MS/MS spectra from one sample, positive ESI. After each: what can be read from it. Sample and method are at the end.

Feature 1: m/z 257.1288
69.0699 6% "C5H9+"; 81.0700 7% "C6H9+"; 85.0650 11% "C5H9O+"; 95.0858 12% "C7H11+"; 99.0807 9% "C6H11O+"; 107.0858 7% "C8H11+"; 109.1015 8% "C8H13+"; 111.0808 8% "C7H11O+"; 119.0856 6% "C9H11+"; 121.1014 11% "C9H13+"; 125.0961 6% "C8H13O+"; 131.0491 6% "C9H7O+"; 131.0854 17% "C10H11+"; 144.0572 6% "C10H8O+•"; 159.0804 36% "C11H11O+"; 171.1166 5% "C13H15+"; 199.1478 7%; 200.0939 5% "C12H12N2O+•"; 203.1794 10%; 212.1070 11% "C14H14NO+"; 221.1900 6%; 228.0887 23% "C13H12N2O2+•"; 229.0982 19% "C13H13N2O2+"; 229.1337 35% "C14H17N2O+"; 239.2006 19%; 240.0278 6%; 242.1051 33% "C14H14N2O2+•"; 257.1288 100% "C15H17N2O2+ precursor"
Call: Composition C15H17N2O2+; not identified further. (p = 1.00). tR 5.3 min.

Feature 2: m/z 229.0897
151.0753 9% "C9H11O2+"; 166.0987 27% "C10H14O2+•"; 182.0933 1%; 183.1379 2%; 196.0550 2%; 197.0628 13% "C10H13O2S+"; 199.0420 9% "C9H11O3S+"; 212.0864 21% "C11H16O2S+•"; 214.0657 21% "C10H14O3S+•"; 229.0894 100% "C11H17O3S+ precursor"
Call: Ion C11H17O3S+, likely [M+H]+ of C11H16O3S; structure open. Likely class: Benzene and substituted derivatives. (p = 0.96). tR 5.4 min.

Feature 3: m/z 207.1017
73.0648 26% "C4H9O+"; 81.0701 11% "C6H9+"; 93.0701 14% "C7H9+"; 95.0493 9% "C6H7O+"; 95.0858 18% "C7H11+"; 105.0701 13% "C8H9+"; 107.0858 20% "C8H11+"; 109.0650 14% "C7H9O+"; 109.1015 14% "C8H13+"; 111.0442 8% "C6H7O2+"; 119.0856 29% "C9H11+"; 121.1013 19% "C9H13+"; 123.0805 14% "C8H11O+"; 133.1011 20% "C10H13+"; 137.0961 10% "C9H13O+"; 139.1116 8%; 147.0804 30% "C10H11O+"; 147.1169 24%; 149.0962 25% "C10H13O+"; 149.1325 51%; 161.0961 22% "C11H13O+"; 161.1324 17%; 165.0910 59% "C10H13O2+"; 165.1274 25%; 189.0909 45% "C12H13O2+"; 189.1271 29%; 189.1635 17%; 207.1014 100% "C12H15O3+ precursor"
Call: Composition C12H15O3+; not identified further. (p = 1.00). tR 5.4 min.

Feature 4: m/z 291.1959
81.0700 17% "C6H9+"; 93.0701 16% "C7H9+"; 95.0858 19% "C7H11+"; 105.0702 14% "C8H9+"; 107.0858 16% "C8H11+"; 109.1014 14% "C8H13+"; 119.0856 19% "C9H11+"; 131.0855 13% "C10H11+"; 133.1011 16% "C10H13+"; 135.0804 25% "C9H11O+"; 145.1011 14% "C11H13+"; 149.0961 14% "C10H13O+"; 157.1012 17% "C12H13+"; 163.1116 21% "C11H15O+"; 171.1167 18% "C13H15+"; 173.1322 17% "C13H17+"; 175.1117 20% "C12H15O+"; 177.1272 20% "C12H17O+"; 187.1479 15% "C14H19+"; 189.1272 37% "C13H17O+"; 205.1585 17%; 213.1639 14% "C16H21+"; 215.1431 42% "C15H19O+"; 231.1745 69% "C16H23O+"; 233.1537 20%; 255.1743 29% "C18H23O+"; 273.1848 100% "C18H25O2+"; 291.1951 79% "C18H27O3+ precursor"
Call: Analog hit: Medrysone | CC(=O)C1CCC2C3CC(C)C4=CC(=O)CCC4(C)C3C(O)CC12C | [M+H]+ | delta -54.0470 | -C4H6. Ion C18H27O3+, neutral C18H26O3. The link is tentative. tR 5.5 min.

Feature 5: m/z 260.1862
69.0699 23% "C5H9+"; 85.0646 3%; 91.0543 3%; 93.0699 3%; 95.0857 7% "C7H11+"; 96.0446 8%; 97.0649 4% "C6H9O+"; 105.0701 5% "C8H9+"; 107.0857 6% "C8H11+"; 109.1015 8% "C8H13+"; 111.0807 3%; 113.0599 30% "C6H9O2+"; 119.0856 4% "C9H11+"; 121.1013 17% "C9H13+"; 123.0804 3%; 123.1170 14% "C9H15+"; 129.0910 8% "C7H13O2+"; 131.0855 5% "C10H11+"; 137.0959 4%; 140.0782 3%; 151.1482 10% "C11H19+"; 161.1324 27% "C12H17+"; 179.1429 97% "C12H19O+"; 197.1539 56% "C12H21O2+"; 207.1380 11% "C13H19O2+"; 225.1507 5%; 228.1381 6%; 243.1594 100% "C13H23O4+"
Call: Composition C13H26NO4+; not identified further. (p = 1.00). tR 5.3 min.

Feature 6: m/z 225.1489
69.0699 12% "C5H9+"; 81.0700 21% "C6H9+"; 85.0649 16% "C5H9O+"; 93.0702 16% "C7H9+"; 95.0858 24% "C7H11+"; 99.0444 16% "C5H7O2+"; 101.9502 14%; 107.0859 24% "C8H11+"; 109.0650 16% "C7H9O+"; 109.1014 100% "C8H13+"; 113.0598 15% "C6H9O2+"; 119.0857 14% "C9H11+"; 121.1013 33% "C9H13+"; 123.0806 13% "C8H11O+"; 123.1170 11% "C9H15+"; 137.0959 13% "C9H13O+"; 147.1169 24% "C11H15+"; 149.0961 29% "C10H13O+"; 149.1325 15% "C11H17+"; 160.9871 10%; 161.1324 17% "C12H17+"; 165.1274 29% "C11H17O+"; 166.0580 14%; 179.1429 17% "C12H19O+"; 189.1272 22% "C13H17O+"; 189.1631 10%; 207.1379 50% "C13H19O2+"; 225.1492 44% "C13H21O3+ precursor"
Call: Ion C13H21O3+, likely [M+H]+ of C13H20O3; structure open. (p = 0.87). tR 5.3 min.

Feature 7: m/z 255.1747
69.0699 6% "C5H9+"; 81.0700 6% "C6H9+"; 85.0649 6% "C5H9O+"; 93.0701 6% "C7H9+"; 95.0858 7% "C7H11+"; 97.0651 7% "C6H9O+"; 107.0859 8% "C8H11+"; 109.0651 8% "C7H9O+"; 109.1014 7% "C8H13+"; 111.0807 9% "C7H11O+"; 119.0857 22% "C9H11+"; 121.1014 10% "C9H13+"; 123.0805 8% "C8H11O+"; 133.1011 7% "C10H13+"; 157.1011 11% "C12H13+"; 159.1167 8% "C12H15+"; 169.1009 8% "C13H13+"; 171.1167 22% "C13H15+"; 182.1092 5%; 187.1116 11% "C13H15O+"; 195.1168 8% "C15H15+"; 197.1323 95% "C15H17+"; 199.1114 14% "C14H15O+"; 211.1480 15% "C16H19+"; 213.1637 15% "C16H21+"; 219.1382 5%; 237.1645 10% "C18H21+"; 255.1749 100% "C18H23O+ precursor"
Call: Composition C18H23O+; not identified further. (p = 1.00). tR 5.4 min.

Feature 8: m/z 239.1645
59.0493 2%; 81.0699 2%; 89.0597 3%; 93.0701 2%; 95.0858 3%; 97.0651 3%; 99.0443 3%; 101.0600 16% "C5H9O2+"; 107.0858 2%; 109.0651 2%; 109.1015 2%; 111.0808 1%; 119.0858 2%; 121.1013 28% "C9H13+"; 123.0805 100% "C8H11O+"; 125.0597 2%; 125.0958 2%; 135.1165 1%; 137.0958 1%; 139.1116 9% "C9H15O+"; 145.1012 3%; 161.1323 3%; 163.1116 11% "C11H15O+"; 181.1221 11% "C11H17O2+"; 185.1321 3%; 203.1429 5% "C14H19O+"; 221.1536 5% "C14H21O2+"; 239.1631 6% "C14H23O3+ precursor"
Call: Composition C14H23O3+; not identified further. (p = 0.97). tR 5.5 min.

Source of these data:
Source given for the study: Cyanobacteria
Acquired on: Q Exactive
Study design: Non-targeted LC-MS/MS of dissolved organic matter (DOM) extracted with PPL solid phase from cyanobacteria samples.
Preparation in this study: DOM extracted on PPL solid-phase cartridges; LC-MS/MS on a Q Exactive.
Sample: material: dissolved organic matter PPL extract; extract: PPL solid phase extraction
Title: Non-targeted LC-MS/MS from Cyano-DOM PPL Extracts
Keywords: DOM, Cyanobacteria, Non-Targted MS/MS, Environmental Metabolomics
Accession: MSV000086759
